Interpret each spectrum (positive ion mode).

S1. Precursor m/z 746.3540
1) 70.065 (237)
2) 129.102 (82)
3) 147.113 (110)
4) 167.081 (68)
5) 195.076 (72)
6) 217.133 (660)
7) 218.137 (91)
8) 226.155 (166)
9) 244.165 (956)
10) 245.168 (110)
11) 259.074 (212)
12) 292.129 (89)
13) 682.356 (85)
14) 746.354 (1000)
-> Ion C35H52N7O9S+, likely [M+H]+ of C35H51N7O9S; structure open. Likely class: Polypeptides. Estimated probability 0.93. It comes off at 3.9 min.
Peak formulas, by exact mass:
70.065 C4H8N+
129.102 C6H13N2O+
147.113 C6H15N2O2+
167.081 C8H11N2O2+
195.076 C9H11N2O3+
217.133 C13H17N2O+
226.155 C11H20N3O2+
244.165 C11H22N3O3+
746.354 C35H52N7O9S+ (precursor)
Possible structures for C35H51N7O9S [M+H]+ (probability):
CS(=O)CCC(NC(=O)C1CCC(=O)N1)C(=O)N1CCCC1C(=O)NC(Cc1ccccc1)C(=O)N1CCCC1C(=O)NC(CCCCN)C(=O)O (in silico): 0.20
other: 0.80

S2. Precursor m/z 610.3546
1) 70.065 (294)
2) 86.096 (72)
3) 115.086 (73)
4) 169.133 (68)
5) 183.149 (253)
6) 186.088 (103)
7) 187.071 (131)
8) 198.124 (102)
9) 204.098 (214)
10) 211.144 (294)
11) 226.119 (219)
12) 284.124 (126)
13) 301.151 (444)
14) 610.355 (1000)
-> Ion C28H48N7O8+, likely [M+H]+ of C28H47N7O8; structure open. Likely class: Polypeptides. Estimated probability 0.98. It comes off at 3.9 min.
Peak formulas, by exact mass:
70.065 C4H8N+
86.096 C5H12N+
115.086 C5H11N2O+
169.133 C9H17N2O+
186.088 C7H12N3O3+
187.071 C7H11N2O4+
198.124 C9H16N3O2+
211.144 C11H19N2O2+
226.119 C10H16N3O3+
301.151 C12H21N4O5+
610.355 C28H48N7O8+ (precursor)

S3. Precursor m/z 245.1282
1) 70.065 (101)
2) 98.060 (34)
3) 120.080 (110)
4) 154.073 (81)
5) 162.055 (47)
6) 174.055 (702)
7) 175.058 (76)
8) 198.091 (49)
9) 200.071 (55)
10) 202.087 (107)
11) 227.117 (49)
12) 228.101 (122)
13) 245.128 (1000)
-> Ion formula C14H17N2O2+; adduct and structure open. Estimated probability 1.00. It comes off at 3.3 min.
Peak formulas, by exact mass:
70.065 C4H8N+
98.060 C5H8NO+
120.080 C8H10N+
154.073 C7H10N2O2+•
162.055 C9H8NO2+
174.055 C10H8NO2+
198.091 C13H12NO+
200.071 C12H10NO2+
227.117 C14H15N2O+
228.101 C14H14NO2+
245.128 C14H17N2O2+ (precursor)

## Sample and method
Sample origin: Burkholderia
Acquired on: impact
This injection: medium: LB; treatment: untreated control; extract: solid-phase extraction; strain: Burkholderia ambifaria H14274
Dataset: Burkholderia trimethoprim LB
Tags: Burkholderia, Trimethoprim
